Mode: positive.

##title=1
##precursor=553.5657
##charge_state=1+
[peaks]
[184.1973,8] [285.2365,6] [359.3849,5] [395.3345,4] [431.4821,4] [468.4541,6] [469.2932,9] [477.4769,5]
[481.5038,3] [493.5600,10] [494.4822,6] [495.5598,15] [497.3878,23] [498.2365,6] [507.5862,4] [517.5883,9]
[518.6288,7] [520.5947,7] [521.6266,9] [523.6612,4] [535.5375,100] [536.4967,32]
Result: Unassigned. It comes off at 29.1 min.

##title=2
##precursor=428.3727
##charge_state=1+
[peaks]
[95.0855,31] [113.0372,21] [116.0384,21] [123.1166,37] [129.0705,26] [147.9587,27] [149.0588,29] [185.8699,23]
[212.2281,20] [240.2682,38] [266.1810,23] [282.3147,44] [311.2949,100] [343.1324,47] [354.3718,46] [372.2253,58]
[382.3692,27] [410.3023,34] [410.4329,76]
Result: Ion formula C25H50NO4+; adduct and structure open. It comes off at 29.7 min.
Fragment ions: 95.0855: C7H11+ | 123.1166: C9H15+ | 129.0705: C10H9+ | 149.0588: C9H9O2+ | 240.2682: C16H34N+ | 282.3147: C19H40N+ | 311.2949: C20H39O2+ | 354.3718: C23H48NO+ (C2H2O3 lost) | 382.3692: C24H48NO2+ (CH2O2 lost)

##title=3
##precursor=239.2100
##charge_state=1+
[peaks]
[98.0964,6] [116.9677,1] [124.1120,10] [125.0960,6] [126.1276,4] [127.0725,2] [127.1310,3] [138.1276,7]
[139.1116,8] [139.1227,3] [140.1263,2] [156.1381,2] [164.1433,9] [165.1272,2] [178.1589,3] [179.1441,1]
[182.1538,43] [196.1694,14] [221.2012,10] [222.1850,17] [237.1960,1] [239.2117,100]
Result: Ion formula C14H27N2O+; adduct and structure open. It comes off at 30.0 min.
Fragment ions: 98.0964: C6H12N+ | 124.1120: C8H14N+ | 125.0960: C8H13O+ | 126.1276: C8H16N+ | 138.1276: C9H16N+ | 139.1116: C9H15O+ | 139.1227: C8H15N2+ | 164.1433: C11H18N+ (C3H9NO lost) | 165.1272: C11H17O+ (C3H10N2 lost) | 178.1589: C12H20N+ (C2H7NO lost) | 182.1538: C11H20NO+ (C3H7N lost) | 196.1694: C12H22NO+ (C2H5N lost) | 221.2012: C14H25N2+ (H2O lost) | 222.1850: C14H24NO+ (NH3 lost) | 239.2117: precursor

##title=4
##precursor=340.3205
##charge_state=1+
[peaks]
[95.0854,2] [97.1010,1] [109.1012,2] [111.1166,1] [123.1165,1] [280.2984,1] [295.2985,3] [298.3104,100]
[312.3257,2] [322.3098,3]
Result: Ion formula C21H42NO2+; adduct and structure open. It comes off at 29.0 min.
Fragment ions: 298.3104: C19H40NO+ (C2H2O lost)

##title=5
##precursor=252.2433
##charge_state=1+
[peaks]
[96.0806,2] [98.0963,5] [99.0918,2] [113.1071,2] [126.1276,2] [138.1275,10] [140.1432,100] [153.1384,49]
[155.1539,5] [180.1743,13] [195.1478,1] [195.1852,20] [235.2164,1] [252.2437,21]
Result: Likely formula C15H29N3 ([M+H]+, ion C15H30N3+). It comes off at 28.9 min.
Fragment ions: 98.0963: C6H12N+ | 138.1275: C9H16N+ | 140.1432: C9H18N+ | 153.1384: C9H17N2+ (C6H13N lost) | 155.1539: C9H19N2+ (C6H11N lost) | 180.1743: C12H22N+ (C3H8N2 lost) | 195.1852: C12H23N2+ (C3H7N lost) | 252.2437: precursor

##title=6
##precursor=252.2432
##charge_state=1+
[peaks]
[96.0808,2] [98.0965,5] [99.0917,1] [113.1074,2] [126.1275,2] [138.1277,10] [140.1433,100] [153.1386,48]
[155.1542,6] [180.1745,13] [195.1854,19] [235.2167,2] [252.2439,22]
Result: Likely formula C15H29N3 ([M+H]+, ion C15H30N3+). It comes off at 29.9 min.
Fragment ions: 98.0965: C6H12N+ | 138.1277: C9H16N+ | 140.1433: C9H18N+ | 153.1386: C9H17N2+ (C6H13N lost) | 155.1542: C9H19N2+ (C6H11N lost) | 180.1745: C12H22N+ (C3H8N2 lost) | 195.1854: C12H23N2+ (C3H7N lost) | 252.2439: precursor

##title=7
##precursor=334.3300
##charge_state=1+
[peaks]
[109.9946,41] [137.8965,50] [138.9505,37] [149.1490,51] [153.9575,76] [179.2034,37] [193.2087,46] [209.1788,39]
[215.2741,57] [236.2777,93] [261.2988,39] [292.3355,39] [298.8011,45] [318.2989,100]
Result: Not annotated. It comes off at 30.0 min.

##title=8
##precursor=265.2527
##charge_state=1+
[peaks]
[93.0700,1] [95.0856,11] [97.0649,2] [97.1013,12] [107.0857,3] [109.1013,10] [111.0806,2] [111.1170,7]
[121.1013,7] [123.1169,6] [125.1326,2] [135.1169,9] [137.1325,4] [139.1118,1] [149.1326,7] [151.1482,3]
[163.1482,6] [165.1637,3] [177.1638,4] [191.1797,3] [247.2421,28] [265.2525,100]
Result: Ion formula C18H33O+; adduct and structure open. Likely class: Fatty Acyls. It comes off at 29.4 min.
Fragment ions: 93.0700: C7H9+ | 95.0856: C7H11+ | 97.0649: C6H9O+ | 97.1013: C7H13+ | 107.0857: C8H11+ | 109.1013: C8H13+ | 111.0806: C7H11O+ | 111.1170: C8H15+ | 121.1013: C9H13+ | 123.1169: C9H15+ | 125.1326: C9H17+ | 135.1169: C10H15+ | 137.1325: C10H17+ | 139.1118: C9H15O+ | 149.1326: C11H17+ | 151.1482: C11H19+ | 163.1482: C12H19+ | 165.1637: C12H21+ | 177.1638: C13H21+ (C5H12O lost) | 191.1797: C14H23+ (C4H10O lost) | 247.2421: C18H31+ (H2O lost) | 265.2525: precursor

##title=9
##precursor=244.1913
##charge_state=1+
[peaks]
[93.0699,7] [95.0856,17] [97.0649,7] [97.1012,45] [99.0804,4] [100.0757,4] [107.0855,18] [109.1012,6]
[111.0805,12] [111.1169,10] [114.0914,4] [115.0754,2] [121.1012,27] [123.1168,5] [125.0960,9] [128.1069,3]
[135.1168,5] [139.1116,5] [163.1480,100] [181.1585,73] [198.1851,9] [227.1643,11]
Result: Ion formula C13H26NO3+; adduct and structure open. It comes off at 29.3 min.
Fragment ions: 93.0699: C7H9+ | 95.0856: C7H11+ | 97.0649: C6H9O+ | 97.1012: C7H13+ | 107.0855: C8H11+ | 109.1012: C8H13+ | 111.0805: C7H11O+ | 111.1169: C8H15+ | 114.0914: C6H12NO+ | 121.1012: C9H13+ | 123.1168: C9H15+ | 125.0960: C8H13O+ | 135.1168: C10H15+ | 139.1116: C9H15O+ | 163.1480: C12H19+ (CH7NO3 lost) | 181.1585: C12H21O+ (CH5NO2 lost) | 198.1851: C12H24NO+ (CH2O2 lost) | 227.1643: C13H23O3+ (NH3 lost)

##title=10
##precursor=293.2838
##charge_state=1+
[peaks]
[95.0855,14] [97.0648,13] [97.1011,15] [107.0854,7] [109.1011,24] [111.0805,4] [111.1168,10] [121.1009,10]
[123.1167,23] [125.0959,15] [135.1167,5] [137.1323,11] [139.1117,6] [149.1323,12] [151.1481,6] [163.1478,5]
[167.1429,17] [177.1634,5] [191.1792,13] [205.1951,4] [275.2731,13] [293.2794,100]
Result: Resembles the [M+H-H2O]+ spectrum of Lactobacillic acid (CCCCCCC1CC1CCCCCCCCCC(=O)O, m/z 279.2682); the precursor differs by +CH2. That gives C20H37O+. Reads as one more CH2 (methylated form or homolog). The formula is firmer than the structure. It comes off at 29.0 min.
Fragment ions: 95.0855: C7H11+ | 97.0648: C6H9O+ | 97.1011: C7H13+ | 107.0854: C8H11+ | 109.1011: C8H13+ | 111.0805: C7H11O+ | 111.1168: C8H15+ | 121.1009: C9H13+ | 123.1167: C9H15+ | 125.0959: C8H13O+ | 135.1167: C10H15+ | 137.1323: C10H17+ | 139.1117: C9H15O+ | 149.1323: C11H17+ | 151.1481: C11H19+ | 163.1478: C12H19+ | 167.1429: C11H19O+ | 177.1634: C13H21+ | 191.1792: C14H23+ | 205.1951: C15H25+ (C5H12O lost) | 275.2731: C20H35+ (H2O lost)

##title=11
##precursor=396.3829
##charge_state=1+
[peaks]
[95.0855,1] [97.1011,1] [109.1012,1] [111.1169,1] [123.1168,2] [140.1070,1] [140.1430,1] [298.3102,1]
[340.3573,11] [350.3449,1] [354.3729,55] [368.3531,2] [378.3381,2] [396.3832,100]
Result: Ion formula C25H50NO2+; adduct and structure open. It comes off at 29.7 min.
Fragment ions: 340.3573: C22H46NO+ (C3H4O lost) | 354.3729: C23H48NO+ (C2H2O lost) | 396.3832: precursor

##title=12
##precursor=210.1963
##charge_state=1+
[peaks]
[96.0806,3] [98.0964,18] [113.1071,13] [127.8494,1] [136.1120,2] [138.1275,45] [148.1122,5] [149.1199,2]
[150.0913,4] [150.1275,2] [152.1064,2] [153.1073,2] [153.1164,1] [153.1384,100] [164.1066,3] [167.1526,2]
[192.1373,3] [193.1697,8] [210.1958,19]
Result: Ion formula C12H24N3+; adduct and structure open. It comes off at 30.4 min.
Fragment ions: 98.0964: C6H12N+ | 113.1071: C6H13N2+ (C6H11N lost) | 138.1275: C9H16N+ (C3H8N2 lost) | 153.1384: C9H17N2+ (C3H7N lost) | 193.1697: C12H21N2+ (NH3 lost) | 210.1958: precursor

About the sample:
Sample origin: Homo sapiens
Mass spectrometer: LTQ Orbitrap Velos
Material: primary human airway epithelial cells
Time: 48 h
Method: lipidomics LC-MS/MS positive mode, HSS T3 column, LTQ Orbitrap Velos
Treatment: mock infection
Title: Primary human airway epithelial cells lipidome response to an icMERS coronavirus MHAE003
